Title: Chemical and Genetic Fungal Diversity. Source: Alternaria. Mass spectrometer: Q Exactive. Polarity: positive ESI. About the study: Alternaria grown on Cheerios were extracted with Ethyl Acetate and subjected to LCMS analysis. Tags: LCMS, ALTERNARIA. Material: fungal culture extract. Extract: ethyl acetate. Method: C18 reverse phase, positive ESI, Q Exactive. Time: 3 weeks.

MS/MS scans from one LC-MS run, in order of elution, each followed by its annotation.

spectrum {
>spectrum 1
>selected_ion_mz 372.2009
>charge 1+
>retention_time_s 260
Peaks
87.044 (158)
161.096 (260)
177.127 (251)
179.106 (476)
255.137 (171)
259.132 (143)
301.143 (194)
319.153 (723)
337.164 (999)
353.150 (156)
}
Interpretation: Likely formula C18H26O7 ([M+NH4]+, ion C18H30NO7+). (p = 0.96).
Annotated peaks: 87.044 C4H7O2+; 161.096 C11H13O+; 177.127 C12H17O+; 179.106 C11H15O2+; 255.137 C17H19O2+; 259.132 C16H19O3+; 301.143 C18H21O4+; 319.153 C18H23O5+; 337.164 C18H25O6+

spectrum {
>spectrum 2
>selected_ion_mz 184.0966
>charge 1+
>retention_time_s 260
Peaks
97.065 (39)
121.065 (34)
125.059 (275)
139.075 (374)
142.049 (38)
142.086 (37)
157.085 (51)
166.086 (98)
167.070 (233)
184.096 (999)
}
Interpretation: Composition C9H14NO3+; not identified further. (p = 1.00).
Annotated peaks: 97.065 C6H9O+; 121.065 C8H9O+; 125.059 C7H9O2+; 139.075 C8H11O2+; 142.049 C6H8NO3+; 142.086 C7H12NO2+; 157.085 C8H13O3+; 166.086 C9H12NO2+; 167.070 C9H11O3+; 184.096 precursor

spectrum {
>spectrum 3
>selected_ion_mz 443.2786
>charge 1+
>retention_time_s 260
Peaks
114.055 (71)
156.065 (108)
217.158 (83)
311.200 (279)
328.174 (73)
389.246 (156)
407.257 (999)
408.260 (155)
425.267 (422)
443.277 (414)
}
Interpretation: Composition C27H39O5+; not identified further. (p = 1.00).
Annotated peaks: 217.158 C15H21O+; 311.200 C21H27O2+; 389.246 C27H33O2+; 407.257 C27H35O3+; 425.267 C27H37O4+; 443.277 precursor

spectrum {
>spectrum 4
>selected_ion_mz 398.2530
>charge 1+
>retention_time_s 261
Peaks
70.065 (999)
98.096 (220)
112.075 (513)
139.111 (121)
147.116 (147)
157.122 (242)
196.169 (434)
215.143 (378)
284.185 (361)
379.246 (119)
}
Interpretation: Tentative composition C21H36NO6+. (p = 0.81).
Annotated peaks: 139.111 C9H15O+; 147.116 C11H15+; 157.122 C9H17O2+; 196.169 C12H22NO+; 215.143 C15H19O+; 284.185 C15H26NO4+

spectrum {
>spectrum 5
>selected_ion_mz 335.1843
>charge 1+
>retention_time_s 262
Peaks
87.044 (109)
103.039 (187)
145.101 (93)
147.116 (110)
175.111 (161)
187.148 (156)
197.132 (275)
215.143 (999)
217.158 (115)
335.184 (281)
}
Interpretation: Composition C19H27O5+; not identified further. (p = 1.00).
Annotated peaks: 87.044 C4H7O2+; 103.039 C4H7O3+; 145.101 C11H13+; 147.116 C11H15+; 175.111 C12H15O+; 187.148 C14H19+; 197.132 C15H17+; 215.143 C15H19O+; 217.158 C15H21O+; 335.184 precursor

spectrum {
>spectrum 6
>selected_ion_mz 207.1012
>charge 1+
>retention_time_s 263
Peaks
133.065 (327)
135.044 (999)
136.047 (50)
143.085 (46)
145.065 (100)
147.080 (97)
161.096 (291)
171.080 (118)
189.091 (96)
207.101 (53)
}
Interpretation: Composition C12H15O3+; not identified further. (p = 1.00).
Chance of each structure for C12H16O4 [M+H-H2O]+: 1-(1,3-Dihydro-4-hydroxy-1-isobenzofuran, CC(O)C(O)CC1OCc2c(O)cccc21: 10%; other: 90%
Annotated peaks: 133.065 C9H9O+; 135.044 C8H7O2+; 143.085 C11H11+; 145.065 C10H9O+; 147.080 C10H11O+; 161.096 C11H13O+; 171.080 C12H11O+; 189.091 C12H13O2+; 207.101 precursor

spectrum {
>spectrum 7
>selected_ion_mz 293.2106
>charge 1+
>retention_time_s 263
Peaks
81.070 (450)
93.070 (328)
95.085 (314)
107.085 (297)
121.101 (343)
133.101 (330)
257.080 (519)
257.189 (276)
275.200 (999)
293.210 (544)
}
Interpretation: Composition C18H29O3+; not identified further. (p = 1.00).
Annotated peaks: 81.070 C6H9+; 93.070 C7H9+; 95.085 C7H11+; 107.085 C8H11+; 133.101 C10H13+; 257.189 C18H25O+; 275.200 C18H27O2+; 293.210 precursor

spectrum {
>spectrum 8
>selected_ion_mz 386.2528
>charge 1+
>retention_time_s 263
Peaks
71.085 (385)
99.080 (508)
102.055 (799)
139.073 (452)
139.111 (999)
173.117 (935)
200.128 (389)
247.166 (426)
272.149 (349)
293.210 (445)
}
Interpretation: Likely formula C20H35NO6 ([M+H]+, ion C20H36NO6+). Likely class: Carboxylic acids and derivatives. (p = 0.92).
Annotated peaks: 71.085 C5H11+; 99.080 C6H11O+; 102.055 C4H8NO2+; 139.111 C9H15O+; 173.117 C9H17O3+; 200.128 C10H18NO3+; 272.149 C13H22NO5+; 293.210 C18H29O3+

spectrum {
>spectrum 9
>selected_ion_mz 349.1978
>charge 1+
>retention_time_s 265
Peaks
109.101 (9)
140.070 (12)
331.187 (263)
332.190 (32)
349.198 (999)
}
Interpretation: Likely formula C18H30O5 ([M+Na]+, ion C18H30NaO5+). (p = 0.97).
Chance of each structure for C18H30O5 [M+Na]+: 2,3-dinor-15-F2t-IsoP, CCCCCC(O)C=CC1C(O)CC(O)C1CC=CCC(=O)O: 7%; 16-D1c-PhytoP, CCC(O)C=CC1C(=O)CC(O)C1CCCCCCCC(=O)O: 3%; other: 90%
Annotated peaks: 331.187 C18H28NaO4+; 349.198 precursor

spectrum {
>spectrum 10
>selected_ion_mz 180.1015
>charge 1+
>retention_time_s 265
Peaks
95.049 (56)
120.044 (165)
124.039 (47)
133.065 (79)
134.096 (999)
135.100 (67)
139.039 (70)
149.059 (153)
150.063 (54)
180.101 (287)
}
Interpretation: Composition C10H14NO2+; not identified further. May be an in-source fragment. (p = 1.00).
Annotated peaks: 95.049 C6H7O+; 120.044 C7H6NO+; 124.039 C6H6NO2+; 133.065 C9H9O+; 134.096 C9H12N+; 149.059 C9H9O2+; 180.101 precursor

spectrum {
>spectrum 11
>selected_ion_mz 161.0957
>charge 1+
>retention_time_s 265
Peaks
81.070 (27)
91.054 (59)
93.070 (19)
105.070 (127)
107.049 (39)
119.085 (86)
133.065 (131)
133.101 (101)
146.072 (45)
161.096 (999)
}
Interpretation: Composition C11H13O+; not identified further. (p = 1.00).
Annotated peaks: 81.070 C6H9+; 91.054 C7H7+; 93.070 C7H9+; 105.070 C8H9+; 107.049 C7H7O+; 119.085 C9H11+; 133.065 C9H9O+; 133.101 C10H13+; 146.072 C10H10O+•; 161.096 precursor

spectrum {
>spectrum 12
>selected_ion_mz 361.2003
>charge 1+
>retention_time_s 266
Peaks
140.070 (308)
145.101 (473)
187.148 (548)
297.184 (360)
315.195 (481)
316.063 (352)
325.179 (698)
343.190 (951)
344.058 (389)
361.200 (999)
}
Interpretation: Composition C21H29O5+; not identified further. (p = 1.00).
Annotated peaks: 145.101 C11H13+; 187.148 C14H19+; 297.184 C20H25O2+; 315.195 C20H27O3+; 325.179 C21H25O3+; 343.190 C21H27O4+; 361.200 precursor

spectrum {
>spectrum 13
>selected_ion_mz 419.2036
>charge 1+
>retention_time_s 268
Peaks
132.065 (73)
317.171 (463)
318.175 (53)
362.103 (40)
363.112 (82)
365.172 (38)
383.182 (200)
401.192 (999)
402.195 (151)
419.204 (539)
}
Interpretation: Likely formula C21H32O7 ([M+Na]+, ion C21H32NaO7+). (p = 0.92).
Annotated peaks: 317.171 C17H26NaO4+; 401.192 C21H30NaO6+; 419.204 precursor

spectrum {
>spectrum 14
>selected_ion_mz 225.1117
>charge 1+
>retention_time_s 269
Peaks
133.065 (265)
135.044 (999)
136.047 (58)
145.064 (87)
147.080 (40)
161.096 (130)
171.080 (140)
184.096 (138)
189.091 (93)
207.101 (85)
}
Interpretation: Composition C12H17O4+; not identified further. (p = 1.00).
Annotated peaks: 133.065 C9H9O+; 135.044 C8H7O2+; 145.064 C10H9O+; 147.080 C10H11O+; 161.096 C11H13O+; 171.080 C12H11O+; 189.091 C12H13O2+; 207.101 C12H15O3+

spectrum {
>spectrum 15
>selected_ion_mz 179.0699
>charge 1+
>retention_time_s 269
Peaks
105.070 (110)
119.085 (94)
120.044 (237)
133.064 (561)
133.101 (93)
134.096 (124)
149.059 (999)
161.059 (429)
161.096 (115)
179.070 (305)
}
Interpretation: Likely formula C10H10O3 ([M+H]+, ion C10H11O3+). (p = 0.85).
Annotated peaks: 105.070 C8H9+; 133.064 C9H9O+; 149.059 C9H9O2+; 161.059 C10H9O2+; 179.070 precursor

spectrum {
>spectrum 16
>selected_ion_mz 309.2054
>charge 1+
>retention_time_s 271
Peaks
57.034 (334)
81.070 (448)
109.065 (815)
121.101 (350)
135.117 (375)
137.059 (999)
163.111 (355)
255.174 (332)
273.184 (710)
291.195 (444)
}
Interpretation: Composition C18H29O4+; not identified further. (p = 0.99).
Annotated peaks: 57.034 C3H5O+; 81.070 C6H9+; 109.065 C7H9O+; 135.117 C10H15+; 137.059 C8H9O2+; 163.111 C11H15O+; 255.174 C18H23O+; 273.184 C18H25O2+; 291.195 C18H27O3+

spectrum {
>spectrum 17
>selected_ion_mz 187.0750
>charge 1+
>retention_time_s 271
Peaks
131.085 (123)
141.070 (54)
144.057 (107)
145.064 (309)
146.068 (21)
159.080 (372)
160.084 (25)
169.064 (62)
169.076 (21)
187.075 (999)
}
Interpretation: Composition C12H11O2+; not identified further. (p = 1.00).
Annotated peaks: 131.085 C10H11+; 141.070 C11H9+; 144.057 C10H8O+•; 145.064 C10H9O+; 159.080 C11H11O+; 169.064 C12H9O+; 187.075 precursor

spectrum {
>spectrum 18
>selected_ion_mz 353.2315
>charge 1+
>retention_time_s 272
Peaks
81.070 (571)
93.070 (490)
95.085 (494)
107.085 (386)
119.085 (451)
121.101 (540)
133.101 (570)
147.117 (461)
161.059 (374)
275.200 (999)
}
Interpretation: Likely formula C20H32O5 ([M+H]+, ion C20H33O5+). (p = 0.74).
Annotated peaks: 81.070 C6H9+; 93.070 C7H9+; 95.085 C7H11+; 107.085 C8H11+; 119.085 C9H11+; 133.101 C10H13+; 147.117 C11H15+; 161.059 C10H9O2+; 275.200 C18H27O2+

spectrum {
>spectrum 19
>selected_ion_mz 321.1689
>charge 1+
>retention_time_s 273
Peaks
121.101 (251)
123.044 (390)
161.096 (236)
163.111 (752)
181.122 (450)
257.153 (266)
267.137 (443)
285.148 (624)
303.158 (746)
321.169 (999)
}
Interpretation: Likely formula C18H24O5 ([M+H]+, ion C18H25O5+). (p = 0.97).
Chance of each structure for C18H24O5 [M+H]+: CC12CCC3C(CCC4(O)C(O)C(=O)C=CC34O)C1CCC2=O: 4%; Tricycloalternarene L, CC(CCC(=O)O)C1=CCC2(C)OC3=C(CC12)C(=O)CCC3O: 3%; Tricycloalternarene a, CC(CCC(=O)O)C1=CCC2(C)OC3=C(CC12)C(=O)C(O)CC3: 3%; other: 90%
Annotated peaks: 123.044 C7H7O2+; 161.096 C11H13O+; 163.111 C11H15O+; 181.122 C11H17O2+; 257.153 C17H21O2+; 267.137 C18H19O2+; 285.148 C18H21O3+; 303.158 C18H23O4+; 321.169 precursor

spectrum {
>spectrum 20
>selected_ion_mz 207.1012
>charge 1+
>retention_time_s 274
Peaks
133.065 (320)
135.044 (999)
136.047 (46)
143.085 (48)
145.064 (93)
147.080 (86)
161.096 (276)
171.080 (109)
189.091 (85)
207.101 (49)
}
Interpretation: Composition C12H15O3+; not identified further. (p = 1.00).
Annotated peaks: 133.065 C9H9O+; 135.044 C8H7O2+; 143.085 C11H11+; 145.064 C10H9O+; 147.080 C10H11O+; 161.096 C11H13O+; 171.080 C12H11O+; 189.091 C12H13O2+; 207.101 precursor
